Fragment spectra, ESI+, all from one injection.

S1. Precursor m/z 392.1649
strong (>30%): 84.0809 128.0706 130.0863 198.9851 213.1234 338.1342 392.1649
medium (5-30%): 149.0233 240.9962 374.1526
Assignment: Likely formula C15H25N3O9 ([M+H]+, ion C15H26N3O9+). Likely class: Carboxylic acids and derivatives. It comes off at 0.3 min.
Peak assignments: 392.1649 = precursor; 338.1342 = C15H20N3O6+ (loss of 3 H2O); 213.1234 = C10H17N2O3+; 149.0233 = C8H5O3+; 130.0863 = C6H12NO2+; 128.0706 = C6H10NO2+; 84.0809 = C5H10N+

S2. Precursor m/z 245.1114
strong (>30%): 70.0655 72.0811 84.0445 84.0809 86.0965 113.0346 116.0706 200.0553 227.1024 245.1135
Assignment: Likely formula C10H16N2O5 ([M+H]+, ion C10H17N2O5+). Likely class: Carboxylic acids and derivatives. It comes off at 0.3 min.
Peak assignments: 245.1135 = precursor; 227.1024 = C10H15N2O4+ (loss of H2O); 200.0553 = C8H10NO5+ (loss of C2H7N); 116.0706 = C5H10NO2+; 113.0346 = C4H5N2O2+; 86.0965 = C5H12N+; 84.0809 = C5H10N+; 84.0445 = C4H6NO+; 72.0811 = C4H10N+; 70.0655 = C4H8N+
Structure candidates for C10H16N2O5 [M+H]+, most likely first: Prolylglutamic acid, O=C(O)CCC(NC(=O)C1CCCN1)C(=O)O: 0.11; Glu-Pro, NC(CCC(=O)O)C(=O)N1CCCC1C(=O)O: 0.06; none of these: 0.83

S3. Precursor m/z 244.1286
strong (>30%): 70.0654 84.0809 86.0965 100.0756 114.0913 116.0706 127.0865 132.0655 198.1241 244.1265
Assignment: Likely formula C10H17N3O4 ([M+H]+, ion C10H18N3O4+). It comes off at 0.4 min.
Peak assignments: 244.1265 = precursor; 198.1241 = C9H16N3O2+ (loss of CH2O2); 132.0655 = C5H10NO3+; 127.0865 = C6H11N2O+; 116.0706 = C5H10NO2+; 114.0913 = C6H12NO+; 100.0756 = C5H10NO+; 86.0965 = C5H12N+; 84.0809 = C5H10N+; 70.0654 = C4H8N+

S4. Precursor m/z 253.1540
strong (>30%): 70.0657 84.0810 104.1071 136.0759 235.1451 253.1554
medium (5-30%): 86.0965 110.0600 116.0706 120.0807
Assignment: Ion C13H21N2O3+; neutral C13H20N2O3, RDBE 5; structure open. It comes off at 1.2 min.
Peak assignments: 253.1554 = precursor; 235.1451 = C13H19N2O2+ (loss of H2O); 136.0759 = C8H10NO+; 120.0807 = C8H10N+; 116.0706 = C5H10NO2+; 110.0600 = C6H8NO+; 104.1071 = C5H14NO+; 86.0965 = C5H12N+; 84.0810 = C5H10N+; 70.0657 = C4H8N+

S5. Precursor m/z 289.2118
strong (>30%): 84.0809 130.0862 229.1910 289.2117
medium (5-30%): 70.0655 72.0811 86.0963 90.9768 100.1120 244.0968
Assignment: Likely formula C14H28N2O4 ([M+H]+, ion C14H29N2O4+). Likely class: Carboxylic acids and derivatives. It comes off at 1.2 min.
Peak assignments: 289.2117 = precursor; 229.1910 = C12H25N2O2+ (loss of C2H4O2); 130.0862 = C6H12NO2+; 100.1120 = C6H14N+; 86.0963 = C5H12N+; 84.0809 = C5H10N+; 72.0811 = C4H10N+; 70.0655 = C4H8N+

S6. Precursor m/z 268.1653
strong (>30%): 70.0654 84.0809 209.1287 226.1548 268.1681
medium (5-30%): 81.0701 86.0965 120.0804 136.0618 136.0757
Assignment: Ion formula probably C13H22N3O3+. It comes off at 1.2 min.
Peak assignments: 268.1681 = precursor; 226.1548 = C11H20N3O2+ (loss of C2H2O); 209.1287 = C11H17N2O2+ (loss of C2H5NO); 136.0757 = C8H10NO+; 120.0804 = C8H10N+; 86.0965 = C5H12N+; 84.0809 = C5H10N+; 81.0701 = C6H9+; 70.0654 = C4H8N+

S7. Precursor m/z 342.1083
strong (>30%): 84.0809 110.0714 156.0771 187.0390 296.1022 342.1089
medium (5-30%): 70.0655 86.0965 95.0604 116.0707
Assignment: Likely formula C17H15N3O5 ([M+H]+, ion C17H16N3O5+). It comes off at 1.5 min.
Peak assignments: 342.1089 = precursor; 296.1022 = C16H14N3O3+ (loss of CH2O2); 187.0390 = C11H7O3+; 156.0771 = C6H10N3O2+; 116.0707 = C5H10NO2+; 110.0714 = C5H8N3+; 95.0604 = C5H7N2+; 84.0809 = C5H10N+; 70.0655 = C4H8N+

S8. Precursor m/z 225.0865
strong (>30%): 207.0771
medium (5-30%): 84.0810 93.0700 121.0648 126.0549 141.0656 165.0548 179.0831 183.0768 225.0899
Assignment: Likely formula C10H12N2O4 ([M+H]+, ion C10H13N2O4+). It comes off at 1.5 min.
Peak assignments: 207.0771 = C10H11N2O3+ (loss of H2O); 183.0768 = C8H11N2O3+ (loss of C2H2O); 165.0548 = C9H9O3+ (loss of CH4N2O); 141.0656 = C6H9N2O2+ (loss of C4H4O2); 126.0549 = C6H8NO2+ (loss of C4H5NO2); 121.0648 = C8H9O+; 93.0700 = C7H9+; 84.0810 = C5H10N+

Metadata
Species: Mus musculus
Acquired on: Q Exactive
Study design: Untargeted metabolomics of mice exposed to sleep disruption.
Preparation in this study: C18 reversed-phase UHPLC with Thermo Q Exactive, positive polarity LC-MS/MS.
Treatment: sleep disruption (group not specified)
Strain: C57BL/6N
Method: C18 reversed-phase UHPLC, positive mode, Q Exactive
Title: ONR MouseStudy
Repository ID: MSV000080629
